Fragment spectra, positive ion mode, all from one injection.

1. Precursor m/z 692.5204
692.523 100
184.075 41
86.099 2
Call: C37H75NO8P+; most likely C37H74NO8P as [M+H]+. No structure assigned. Class: Glycerophospholipids. Confidence 0.99. Elutes at 335 s.

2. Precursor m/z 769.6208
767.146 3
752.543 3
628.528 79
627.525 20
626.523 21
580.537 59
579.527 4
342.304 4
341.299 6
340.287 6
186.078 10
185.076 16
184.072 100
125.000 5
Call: Precursor ion composition C44H86N2O6P+; no structure assigned. Elutes at 385 s.

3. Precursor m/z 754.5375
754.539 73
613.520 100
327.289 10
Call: [M+H]+ of PE 37:4, C42H76NO8P (rule-based lipid annotation). Elutes at 400 s.

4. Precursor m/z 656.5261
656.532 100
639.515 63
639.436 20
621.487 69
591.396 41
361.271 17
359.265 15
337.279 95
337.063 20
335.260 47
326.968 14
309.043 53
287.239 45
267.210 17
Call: The ion is best explained as C41H70NO5+. Elutes at 413 s.

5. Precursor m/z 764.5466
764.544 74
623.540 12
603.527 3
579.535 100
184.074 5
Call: Composition C40H79NO10P+; not identified further. Confidence 1.00. Elutes at 416 s.

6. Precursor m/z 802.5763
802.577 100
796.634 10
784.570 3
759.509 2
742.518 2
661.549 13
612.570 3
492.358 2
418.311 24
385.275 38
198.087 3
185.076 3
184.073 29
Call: Main product ions: 385.275 C25H37O3+, 184.073 C5H15NO4P+. Composition C47H81NO7P+; not identified further. Class: Glycerophospholipids. Confidence 0.99. Elutes at 434 s.

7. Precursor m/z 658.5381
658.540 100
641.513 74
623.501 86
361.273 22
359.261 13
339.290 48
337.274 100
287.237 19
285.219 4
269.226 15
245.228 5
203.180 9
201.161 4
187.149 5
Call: DG 38:6, C41H68O5, [M+NH4]+; diacylglycerol by its class-specific fragments. Elutes at 436 s.

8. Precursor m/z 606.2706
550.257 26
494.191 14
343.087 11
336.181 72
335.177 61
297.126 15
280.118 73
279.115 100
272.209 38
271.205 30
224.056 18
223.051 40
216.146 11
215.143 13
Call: No annotation. Elutes at 438 s.

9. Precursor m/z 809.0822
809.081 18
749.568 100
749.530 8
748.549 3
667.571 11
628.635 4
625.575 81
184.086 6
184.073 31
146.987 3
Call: Not annotated. Elutes at 439 s.

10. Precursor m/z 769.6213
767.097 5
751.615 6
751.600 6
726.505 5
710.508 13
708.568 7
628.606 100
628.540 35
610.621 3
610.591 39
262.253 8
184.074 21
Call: Fragments: 628.606 C42H78NO2+, 184.074 C5H15NO4P+. Composition C44H86N2O6P+; not identified further. Class: Organic phosphoric acids and derivatives. Confidence 0.97. Elutes at 443 s.

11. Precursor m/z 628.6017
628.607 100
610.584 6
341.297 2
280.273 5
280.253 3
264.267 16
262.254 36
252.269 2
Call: Level 3: Cer 42:3;O2 | C42H79NO3 | [M+H-H2O]+. Elutes at 450 s.

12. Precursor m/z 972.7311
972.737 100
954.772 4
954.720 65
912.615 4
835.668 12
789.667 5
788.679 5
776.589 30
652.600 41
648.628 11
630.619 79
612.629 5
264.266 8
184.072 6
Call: Fragment formulas: 954.720 C54H100NO12+, 835.668 C50H91O9+, 789.667 C49H89O7+, 776.589 C42H82NO11+, 648.628 C42H82NO3+, 630.619 C42H80NO2+. C54H102NO13+; most likely C54H101NO13 as [M+H]+. No structure assigned. Class: Sphingolipids. Confidence 1.00. Elutes at 460 s.

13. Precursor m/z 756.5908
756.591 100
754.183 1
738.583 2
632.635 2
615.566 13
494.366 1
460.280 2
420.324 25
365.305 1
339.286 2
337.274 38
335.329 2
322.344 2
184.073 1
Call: Fragments: 738.583 C43H81NO6P+, 632.635 C42H82NO2+, 460.280 C23H43NO6P+, 420.324 C22H47NO4P+, 337.274 C21H37O3+, 335.329 C23H43O+. C43H83NO7P+; most likely C43H82NO7P as [M+H]+. No structure assigned. Class: Glycerophospholipids. Confidence 0.99. Elutes at 470 s.

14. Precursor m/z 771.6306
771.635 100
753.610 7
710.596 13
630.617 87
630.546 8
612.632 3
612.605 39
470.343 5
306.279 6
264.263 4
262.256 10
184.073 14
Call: Assigned ions: 630.617 C42H80NO2+, 470.343 C26H49NO4P+, 306.279 C20H36NO+, 184.073 C5H15NO4P+. Composition C44H88N2O6P+; not identified further. Confidence 0.99. Elutes at 476 s.

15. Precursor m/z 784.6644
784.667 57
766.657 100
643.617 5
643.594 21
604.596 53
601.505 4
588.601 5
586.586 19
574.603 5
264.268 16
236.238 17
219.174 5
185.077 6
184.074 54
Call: C46H90NO8+ fits the precursor and fragments; [M+H]+ of C46H89NO8. Structure not assigned. Elutes at 476 s.

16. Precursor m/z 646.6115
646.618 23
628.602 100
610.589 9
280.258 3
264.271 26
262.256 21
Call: Composition C42H80NO3+; not identified further. Confidence 0.99. Elutes at 488 s.

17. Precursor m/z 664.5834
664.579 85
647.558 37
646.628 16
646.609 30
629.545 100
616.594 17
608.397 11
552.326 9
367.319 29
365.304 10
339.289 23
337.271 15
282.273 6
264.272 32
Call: Peaks explained: 647.558 C41H75O5+, 367.319 C23H43O3+, 365.304 C23H41O3+, 339.289 C21H39O3+. Level 3: DG 38:3 | C41H74O5 | [M+NH4]+. Sum composition; the individual chains are not resolved. Elutes at 490 s.

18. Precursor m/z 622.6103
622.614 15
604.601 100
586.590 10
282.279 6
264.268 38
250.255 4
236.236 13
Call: Lipid: Cer 40:1;O2 (C40H79NO3, [M+H]+). Elutes at 508 s.

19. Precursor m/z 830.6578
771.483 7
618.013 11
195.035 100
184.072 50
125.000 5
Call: phosphatidylcholine; PC 39:1; C47H92NO8P; [M+H]+. Elutes at 524 s.

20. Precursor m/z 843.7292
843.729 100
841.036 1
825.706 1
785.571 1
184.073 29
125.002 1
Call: Lipid: SM 44:1;O2 (C49H99N2O6P, [M+H]+). Elutes at 524 s.

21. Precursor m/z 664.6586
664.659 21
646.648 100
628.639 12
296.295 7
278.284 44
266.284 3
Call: Composition C43H86NO3+; not identified further. Confidence 1.00. Elutes at 541 s.

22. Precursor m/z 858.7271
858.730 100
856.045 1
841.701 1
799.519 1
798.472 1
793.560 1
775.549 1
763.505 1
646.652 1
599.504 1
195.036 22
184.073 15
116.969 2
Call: [M+H]+ of PC O-42:1, C50H100NO7P (rule-based lipid annotation). Elutes at 544 s.

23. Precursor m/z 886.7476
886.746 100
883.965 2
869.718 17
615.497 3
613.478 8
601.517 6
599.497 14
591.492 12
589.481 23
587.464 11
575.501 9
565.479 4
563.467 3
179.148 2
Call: Assigned ions: 615.497 C39H67O5+, 601.517 C39H69O4+, 589.481 C37H65O5+, 575.501 C37H67O4+. Composition C55H100NO7+; not identified further. Confidence 0.98. Elutes at 549 s.

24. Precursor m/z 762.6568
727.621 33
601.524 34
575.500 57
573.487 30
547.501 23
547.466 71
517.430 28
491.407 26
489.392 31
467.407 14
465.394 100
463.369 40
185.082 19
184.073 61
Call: The ion is best explained as C47H88NO6+. Elutes at 559 s.

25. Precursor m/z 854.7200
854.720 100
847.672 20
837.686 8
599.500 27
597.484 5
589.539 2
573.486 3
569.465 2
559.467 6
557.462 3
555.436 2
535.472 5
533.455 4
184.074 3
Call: Composition C54H96NO6+; not identified further. Class: Glycerolipids. Confidence 0.98. Elutes at 586 s.

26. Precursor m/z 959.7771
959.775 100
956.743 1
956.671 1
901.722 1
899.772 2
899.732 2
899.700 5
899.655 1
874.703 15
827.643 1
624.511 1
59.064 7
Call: Composition C61H103N2O6+; not identified further. Another ion of the same compound would help confirm this. Confidence 0.92. Elutes at 592 s.

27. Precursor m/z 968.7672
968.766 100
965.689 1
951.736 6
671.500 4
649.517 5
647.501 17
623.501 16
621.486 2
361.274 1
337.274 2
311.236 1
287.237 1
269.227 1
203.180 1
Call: Composition C63H102NO6+; not identified further. Class: Glycerolipids. Confidence 1.00. Elutes at 592 s.

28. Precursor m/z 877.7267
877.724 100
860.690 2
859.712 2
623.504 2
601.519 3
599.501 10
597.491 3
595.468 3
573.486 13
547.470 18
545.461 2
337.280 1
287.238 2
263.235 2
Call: Main product ions: 599.501 C39H67O4+, 573.486 C37H65O4+, 547.470 C35H63O4+. Tentative composition C57H97O6+. Elutes at 594 s.

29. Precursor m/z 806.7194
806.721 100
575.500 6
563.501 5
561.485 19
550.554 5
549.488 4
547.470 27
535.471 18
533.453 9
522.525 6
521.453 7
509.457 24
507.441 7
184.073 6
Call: Main product ions: 547.470 C35H63O4+, 509.457 C32H61O4+. Composition C50H96NO6+; not identified further. Class: Glycerolipids. Confidence 1.00. Elutes at 598 s.

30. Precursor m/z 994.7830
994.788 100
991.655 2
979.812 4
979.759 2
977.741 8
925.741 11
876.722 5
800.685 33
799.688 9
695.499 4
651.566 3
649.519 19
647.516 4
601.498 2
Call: Assigned ions: 876.722 C60H94NO3+, 799.688 C51H91O6+, 649.519 C43H69O4+. Lipid: TG 62:13 (C65H100O6, [M+NH4]+). Elutes at 602 s.

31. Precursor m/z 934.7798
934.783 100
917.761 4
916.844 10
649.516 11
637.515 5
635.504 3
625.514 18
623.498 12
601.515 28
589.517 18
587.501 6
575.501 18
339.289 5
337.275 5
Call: Fragments: 649.516 C43H69O4+, 589.517 C38H69O4+, 587.501 C38H67O4+, 575.501 C37H67O4+. [M+NH4]+ of TG 57:8, C60H100O6 (rule-based lipid annotation). Elutes at 610 s.

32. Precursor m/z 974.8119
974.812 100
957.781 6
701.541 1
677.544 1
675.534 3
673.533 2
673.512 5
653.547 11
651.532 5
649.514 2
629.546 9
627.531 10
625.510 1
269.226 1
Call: Composition C63H108NO6+; not identified further. Confidence 0.99. Elutes at 622 s.

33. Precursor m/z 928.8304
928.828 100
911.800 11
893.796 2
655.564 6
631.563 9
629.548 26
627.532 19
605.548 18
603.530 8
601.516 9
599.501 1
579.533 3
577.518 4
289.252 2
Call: Peaks explained: 631.563 C41H75O4+, 629.548 C41H73O4+, 627.532 C41H71O4+, 605.548 C39H73O4+. Composition C59H110NO6+; not identified further. Confidence 1.00. Elutes at 643 s.

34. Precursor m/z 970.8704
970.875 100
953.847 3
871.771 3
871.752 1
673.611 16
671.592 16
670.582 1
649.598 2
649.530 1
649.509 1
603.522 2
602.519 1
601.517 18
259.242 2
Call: C62H116NO6+; most likely C62H112O6 as [M+NH4]+. No structure assigned. Confidence 0.94. Elutes at 655 s.

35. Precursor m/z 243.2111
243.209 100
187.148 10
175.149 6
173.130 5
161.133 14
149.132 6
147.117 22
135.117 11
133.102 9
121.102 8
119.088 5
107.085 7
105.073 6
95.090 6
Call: Composition C18H27+; not identified further. Confidence 1.00. Elutes at 656 s.

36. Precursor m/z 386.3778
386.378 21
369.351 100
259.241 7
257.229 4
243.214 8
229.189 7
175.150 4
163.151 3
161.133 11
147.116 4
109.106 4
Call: Assigned ions: 369.351 C27H45+, 259.241 C19H31+, 161.133 C12H17+. Composition C27H48N+; not identified further. Confidence 1.00. Elutes at 657 s.

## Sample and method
Study organism: Homo sapiens/Rattus norvegicus
Study design: Plasma from obese breast cancer survivors in a clinical weight loss study (low carbohydrate or low fat diet) was profiled by LC-MS, alongside rat plasma and mammary fat pad tissue from a parallel weight loss model.
Method: QTOF positive mode
Title: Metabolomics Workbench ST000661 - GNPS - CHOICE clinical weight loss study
